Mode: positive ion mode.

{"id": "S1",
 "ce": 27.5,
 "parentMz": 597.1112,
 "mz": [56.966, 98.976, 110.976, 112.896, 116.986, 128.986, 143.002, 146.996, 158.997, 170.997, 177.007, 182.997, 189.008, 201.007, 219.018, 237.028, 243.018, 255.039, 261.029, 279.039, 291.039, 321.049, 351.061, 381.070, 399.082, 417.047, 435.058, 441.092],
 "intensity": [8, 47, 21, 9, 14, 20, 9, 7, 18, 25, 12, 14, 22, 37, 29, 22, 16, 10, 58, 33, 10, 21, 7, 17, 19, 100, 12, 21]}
Unassigned.

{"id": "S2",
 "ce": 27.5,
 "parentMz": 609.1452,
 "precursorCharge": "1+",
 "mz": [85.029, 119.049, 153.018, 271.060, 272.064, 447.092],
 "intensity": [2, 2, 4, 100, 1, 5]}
Ion C27H29O16+, likely [M+H]+ of C27H28O16; structure open. Class: Flavonoids. Confidence 0.99.
Ranked candidates for C27H28O16 [M+H]+: O=C(O)C1OC(Oc2cc(O)c3c(=O)cc(-c4ccc(OC5OC(CO)C(O)C(O)C5O)cc4)oc3c2)C(O)C(O)C1O (in silico) (10%); O=C(O)C1OC(Oc2ccc(-c3cc(=O)c4c(O)cc(OC5OC(CO)C(O)C(O)C5O)cc4o3)cc2)C(O)C(O)C1O (in silico) (6%); none of these (84%)

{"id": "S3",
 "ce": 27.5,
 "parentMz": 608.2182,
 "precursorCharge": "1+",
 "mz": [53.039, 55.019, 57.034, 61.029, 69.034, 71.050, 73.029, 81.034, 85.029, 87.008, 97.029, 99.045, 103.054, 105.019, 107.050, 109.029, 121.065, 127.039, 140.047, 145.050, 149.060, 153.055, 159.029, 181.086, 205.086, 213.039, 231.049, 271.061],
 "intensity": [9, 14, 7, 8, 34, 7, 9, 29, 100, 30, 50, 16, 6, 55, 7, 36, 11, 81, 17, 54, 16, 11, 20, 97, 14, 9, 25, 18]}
Ion C25H38NO16+, likely [M+NH4]+ of C25H34O16; structure open. Class: Organooxygen compounds. Confidence 0.99.

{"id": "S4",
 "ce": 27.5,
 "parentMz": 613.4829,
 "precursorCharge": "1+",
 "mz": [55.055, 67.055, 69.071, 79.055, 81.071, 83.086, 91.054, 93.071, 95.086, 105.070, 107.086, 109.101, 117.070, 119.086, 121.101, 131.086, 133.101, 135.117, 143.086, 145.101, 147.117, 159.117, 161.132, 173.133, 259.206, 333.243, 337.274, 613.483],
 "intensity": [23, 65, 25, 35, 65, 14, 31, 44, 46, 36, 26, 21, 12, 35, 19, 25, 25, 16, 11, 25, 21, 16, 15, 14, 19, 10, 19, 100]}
Ion C39H65O5+, likely [M+H]+ of C39H64O5; structure open. Class: Glycerolipids. Confidence 0.98.

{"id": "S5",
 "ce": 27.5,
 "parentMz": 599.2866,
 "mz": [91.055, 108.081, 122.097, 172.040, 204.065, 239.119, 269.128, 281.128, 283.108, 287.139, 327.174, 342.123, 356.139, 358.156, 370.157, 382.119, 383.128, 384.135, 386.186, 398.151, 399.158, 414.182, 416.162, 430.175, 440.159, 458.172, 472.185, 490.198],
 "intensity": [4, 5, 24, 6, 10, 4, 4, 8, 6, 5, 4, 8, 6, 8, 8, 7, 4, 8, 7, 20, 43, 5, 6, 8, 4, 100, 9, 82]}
No annotation.

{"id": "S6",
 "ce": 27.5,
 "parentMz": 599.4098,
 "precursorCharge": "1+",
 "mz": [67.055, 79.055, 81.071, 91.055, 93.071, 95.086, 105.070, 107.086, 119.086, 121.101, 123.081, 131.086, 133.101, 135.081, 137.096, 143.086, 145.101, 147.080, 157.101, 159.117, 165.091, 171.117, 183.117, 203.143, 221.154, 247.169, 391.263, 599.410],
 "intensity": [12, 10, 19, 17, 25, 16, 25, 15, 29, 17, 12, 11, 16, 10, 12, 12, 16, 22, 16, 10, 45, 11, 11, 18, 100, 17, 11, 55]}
Composition C40H55O4+; not identified further. Class: Prenol lipids. Confidence 0.96.

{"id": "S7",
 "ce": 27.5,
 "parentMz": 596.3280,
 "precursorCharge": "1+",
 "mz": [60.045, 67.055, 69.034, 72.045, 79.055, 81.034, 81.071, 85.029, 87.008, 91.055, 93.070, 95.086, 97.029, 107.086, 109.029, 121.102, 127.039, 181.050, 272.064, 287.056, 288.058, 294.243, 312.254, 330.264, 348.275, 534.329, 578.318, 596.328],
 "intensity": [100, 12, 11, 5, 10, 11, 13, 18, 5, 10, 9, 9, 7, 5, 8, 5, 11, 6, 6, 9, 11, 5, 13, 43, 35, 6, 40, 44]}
Ion C27H50NO13+, likely [M+H]+ of C27H49NO13; structure open. Confidence 0.99.

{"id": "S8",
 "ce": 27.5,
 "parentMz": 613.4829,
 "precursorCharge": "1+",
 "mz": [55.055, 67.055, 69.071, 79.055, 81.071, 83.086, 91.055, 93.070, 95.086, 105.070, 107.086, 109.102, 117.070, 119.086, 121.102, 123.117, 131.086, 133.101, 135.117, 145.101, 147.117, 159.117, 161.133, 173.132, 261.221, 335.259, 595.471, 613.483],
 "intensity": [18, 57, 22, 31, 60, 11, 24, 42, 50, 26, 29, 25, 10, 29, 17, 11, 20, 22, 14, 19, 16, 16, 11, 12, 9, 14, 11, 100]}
Ion C39H65O5+, likely [M+H]+ of C39H64O5; structure open. Class: Glycerolipids. Confidence 0.98.

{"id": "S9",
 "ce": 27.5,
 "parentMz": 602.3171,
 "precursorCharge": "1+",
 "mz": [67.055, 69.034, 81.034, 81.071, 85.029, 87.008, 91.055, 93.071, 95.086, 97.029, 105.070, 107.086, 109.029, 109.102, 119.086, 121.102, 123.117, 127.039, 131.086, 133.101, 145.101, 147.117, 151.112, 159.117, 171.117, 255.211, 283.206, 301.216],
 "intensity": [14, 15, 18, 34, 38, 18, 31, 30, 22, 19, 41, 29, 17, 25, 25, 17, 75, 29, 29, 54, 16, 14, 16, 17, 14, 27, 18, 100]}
Ion C29H48NO12+, likely [M+NH4]+ of C29H44O12; structure open. Confidence 0.99.

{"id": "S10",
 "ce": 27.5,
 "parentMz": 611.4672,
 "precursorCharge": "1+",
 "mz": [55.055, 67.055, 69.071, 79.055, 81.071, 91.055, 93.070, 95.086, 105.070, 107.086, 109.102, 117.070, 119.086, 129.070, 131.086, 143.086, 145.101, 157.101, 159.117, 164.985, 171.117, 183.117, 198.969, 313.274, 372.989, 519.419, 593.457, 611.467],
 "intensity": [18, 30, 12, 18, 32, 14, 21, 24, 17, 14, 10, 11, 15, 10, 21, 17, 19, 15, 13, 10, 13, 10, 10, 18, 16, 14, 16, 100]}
Composition C39H63O5+; not identified further. Confidence 0.99.

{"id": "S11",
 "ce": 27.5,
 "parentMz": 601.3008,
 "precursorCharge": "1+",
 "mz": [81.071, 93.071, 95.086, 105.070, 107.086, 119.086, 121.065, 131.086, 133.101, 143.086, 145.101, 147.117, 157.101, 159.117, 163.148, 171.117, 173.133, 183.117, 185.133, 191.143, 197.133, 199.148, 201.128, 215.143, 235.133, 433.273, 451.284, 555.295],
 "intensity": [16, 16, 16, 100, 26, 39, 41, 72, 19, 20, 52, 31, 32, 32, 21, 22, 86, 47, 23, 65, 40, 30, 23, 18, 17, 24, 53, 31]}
Ion C33H45O10+, likely [M+H]+ of C33H44O10; structure open. Confidence 0.84.

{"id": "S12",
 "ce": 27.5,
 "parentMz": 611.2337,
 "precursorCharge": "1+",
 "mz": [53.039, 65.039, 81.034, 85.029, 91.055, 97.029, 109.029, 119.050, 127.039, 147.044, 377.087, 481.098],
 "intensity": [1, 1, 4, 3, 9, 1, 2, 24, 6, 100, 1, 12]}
Ion C29H39O14+, likely [M+H]+ of C29H38O14; structure open. Class: Carboxylic acids and derivatives. Confidence 0.94.

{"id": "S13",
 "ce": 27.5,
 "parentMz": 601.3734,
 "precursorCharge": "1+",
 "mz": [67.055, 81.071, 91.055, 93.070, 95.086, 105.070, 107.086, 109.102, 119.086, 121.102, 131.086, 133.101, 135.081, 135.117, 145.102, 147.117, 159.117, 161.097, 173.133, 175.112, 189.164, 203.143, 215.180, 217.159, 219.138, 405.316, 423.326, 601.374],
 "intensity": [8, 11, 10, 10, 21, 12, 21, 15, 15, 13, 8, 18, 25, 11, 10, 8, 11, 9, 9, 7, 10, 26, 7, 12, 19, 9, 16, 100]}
Ion C35H53O8+, likely [M+H]+ of C35H52O8; structure open. Confidence 0.90.

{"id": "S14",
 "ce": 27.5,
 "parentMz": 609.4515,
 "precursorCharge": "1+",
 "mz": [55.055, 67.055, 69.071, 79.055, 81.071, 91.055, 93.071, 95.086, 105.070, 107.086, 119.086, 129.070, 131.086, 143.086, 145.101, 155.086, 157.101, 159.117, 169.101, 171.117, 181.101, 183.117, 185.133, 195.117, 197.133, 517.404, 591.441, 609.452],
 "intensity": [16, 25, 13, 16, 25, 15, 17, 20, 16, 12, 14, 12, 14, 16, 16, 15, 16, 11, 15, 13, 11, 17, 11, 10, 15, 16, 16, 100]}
Composition C39H61O5+; not identified further. Confidence 0.95.

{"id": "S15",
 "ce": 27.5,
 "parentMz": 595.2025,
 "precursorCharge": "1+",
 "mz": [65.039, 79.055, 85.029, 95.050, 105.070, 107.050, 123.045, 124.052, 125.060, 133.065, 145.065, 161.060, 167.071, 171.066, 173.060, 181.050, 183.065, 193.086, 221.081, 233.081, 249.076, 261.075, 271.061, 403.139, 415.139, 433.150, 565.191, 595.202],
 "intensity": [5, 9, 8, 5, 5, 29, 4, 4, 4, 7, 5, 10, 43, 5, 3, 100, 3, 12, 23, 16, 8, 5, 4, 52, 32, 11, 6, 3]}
Composition C28H35O14+; not identified further. Class: Lignan glycosides. Confidence 1.00.

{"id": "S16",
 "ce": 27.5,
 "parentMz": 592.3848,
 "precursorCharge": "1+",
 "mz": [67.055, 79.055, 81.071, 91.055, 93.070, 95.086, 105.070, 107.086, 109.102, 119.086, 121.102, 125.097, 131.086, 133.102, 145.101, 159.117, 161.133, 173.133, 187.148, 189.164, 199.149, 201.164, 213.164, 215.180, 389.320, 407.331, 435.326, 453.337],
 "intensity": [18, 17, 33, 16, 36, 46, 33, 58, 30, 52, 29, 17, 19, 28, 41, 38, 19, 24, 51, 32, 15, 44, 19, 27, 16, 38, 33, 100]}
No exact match. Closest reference: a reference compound, CC(=O)OC1CC2C3(C)CCC(OC(=O)CC(=O)O)C(C)(C)C3CCC2(C)C2(C)CCC(C3(C)CCC(=O)O3)C12 ([M+NH4]+ 578.3687), shifted by +14.0157 (+CH2). That gives C33H50O8 ([M+NH4]+). The formula is firmer than the structure.

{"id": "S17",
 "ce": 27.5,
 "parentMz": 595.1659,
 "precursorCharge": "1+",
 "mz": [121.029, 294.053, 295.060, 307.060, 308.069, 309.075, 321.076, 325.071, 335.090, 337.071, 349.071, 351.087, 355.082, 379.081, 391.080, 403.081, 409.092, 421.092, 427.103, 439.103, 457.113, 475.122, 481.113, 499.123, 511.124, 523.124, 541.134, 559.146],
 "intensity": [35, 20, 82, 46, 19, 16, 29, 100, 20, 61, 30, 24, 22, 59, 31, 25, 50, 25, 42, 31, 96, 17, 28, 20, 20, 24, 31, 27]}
Putatively Vicenin 2 (C27H30O15, [M+H]+): c1(=O)cc(-c2ccc(O)cc2)oc2c(C3OC(CO)C(O)C(O)C3O)c(O)c(C3OC(CO)C(O)C(O)C3O)c(O)c12. Belongs to Flavonoids.

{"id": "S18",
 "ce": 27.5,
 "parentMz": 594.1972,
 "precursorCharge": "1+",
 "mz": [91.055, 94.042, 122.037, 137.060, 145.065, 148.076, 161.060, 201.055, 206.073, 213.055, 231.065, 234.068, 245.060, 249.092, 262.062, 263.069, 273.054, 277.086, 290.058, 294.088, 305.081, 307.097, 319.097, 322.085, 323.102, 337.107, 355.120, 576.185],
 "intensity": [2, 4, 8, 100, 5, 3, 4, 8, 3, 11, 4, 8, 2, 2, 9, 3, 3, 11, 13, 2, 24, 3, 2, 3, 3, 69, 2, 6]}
Formula only (level 4): C24H28FN7O10, [M+H]+.

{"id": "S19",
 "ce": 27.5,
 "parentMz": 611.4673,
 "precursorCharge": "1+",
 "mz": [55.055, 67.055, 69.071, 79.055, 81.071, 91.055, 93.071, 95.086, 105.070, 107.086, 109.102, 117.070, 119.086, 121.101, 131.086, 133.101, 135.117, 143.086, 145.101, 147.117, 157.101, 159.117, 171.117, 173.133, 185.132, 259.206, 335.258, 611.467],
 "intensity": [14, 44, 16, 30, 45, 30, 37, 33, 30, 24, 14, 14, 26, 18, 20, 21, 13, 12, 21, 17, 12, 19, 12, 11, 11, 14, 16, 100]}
Composition C39H63O5+; not identified further. Confidence 0.99.

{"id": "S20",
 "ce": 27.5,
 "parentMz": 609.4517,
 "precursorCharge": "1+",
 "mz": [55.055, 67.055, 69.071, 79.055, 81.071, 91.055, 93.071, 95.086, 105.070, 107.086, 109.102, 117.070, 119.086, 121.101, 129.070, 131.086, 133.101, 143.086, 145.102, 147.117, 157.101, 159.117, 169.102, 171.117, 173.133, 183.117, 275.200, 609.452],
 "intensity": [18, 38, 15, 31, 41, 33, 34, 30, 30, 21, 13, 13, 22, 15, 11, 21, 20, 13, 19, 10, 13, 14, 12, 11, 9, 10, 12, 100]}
Composition C39H61O5+; not identified further. Confidence 0.95.

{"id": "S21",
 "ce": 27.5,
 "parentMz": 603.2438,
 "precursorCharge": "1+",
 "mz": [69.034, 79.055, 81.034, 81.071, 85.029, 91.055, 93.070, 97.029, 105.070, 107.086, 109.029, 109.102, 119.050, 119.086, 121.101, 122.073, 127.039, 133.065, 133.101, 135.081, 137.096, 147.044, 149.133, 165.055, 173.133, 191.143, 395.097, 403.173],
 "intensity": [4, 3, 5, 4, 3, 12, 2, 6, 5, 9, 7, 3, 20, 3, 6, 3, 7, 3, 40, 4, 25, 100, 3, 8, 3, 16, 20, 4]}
Ion C31H39O12+, likely [M+H]+ of C31H38O12; structure open. Confidence 0.90.

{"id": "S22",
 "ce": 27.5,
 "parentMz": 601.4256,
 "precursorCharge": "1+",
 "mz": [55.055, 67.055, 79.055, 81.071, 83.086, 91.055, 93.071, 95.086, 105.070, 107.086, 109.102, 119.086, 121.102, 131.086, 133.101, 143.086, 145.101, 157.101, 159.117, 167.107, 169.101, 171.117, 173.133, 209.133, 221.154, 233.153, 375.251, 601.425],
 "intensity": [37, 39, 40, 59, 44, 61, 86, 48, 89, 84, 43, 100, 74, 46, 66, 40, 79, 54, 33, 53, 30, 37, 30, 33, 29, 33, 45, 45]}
Composition C40H57O4+; not identified further. Class: Prenol lipids. Confidence 0.99.

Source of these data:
Source given for the study: Perilla frutescens
Acquired on: Q Exactive
Dataset: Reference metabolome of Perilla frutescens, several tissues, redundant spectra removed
